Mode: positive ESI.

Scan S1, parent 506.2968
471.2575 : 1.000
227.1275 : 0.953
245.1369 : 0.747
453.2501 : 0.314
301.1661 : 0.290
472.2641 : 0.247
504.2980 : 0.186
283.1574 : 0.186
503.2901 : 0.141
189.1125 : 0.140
Ion formula C24H44NO10+; adduct and structure open. Eluted at 273 s.
Peaks:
  189.1125 = C9H17O4+
  227.1275 = C12H19O4+
  245.1369 = C12H21O5+
  301.1661 = C15H25O6+
  453.2501 = C24H37O8+ (2 H2O + NH3 lost)
  471.2575 = C24H39O9+ (H2O + NH3 lost)
  472.2641 = C24H40O9+•

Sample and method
Source given for the study: Homo sapiens
Mass spectrometer: maXis
Preparation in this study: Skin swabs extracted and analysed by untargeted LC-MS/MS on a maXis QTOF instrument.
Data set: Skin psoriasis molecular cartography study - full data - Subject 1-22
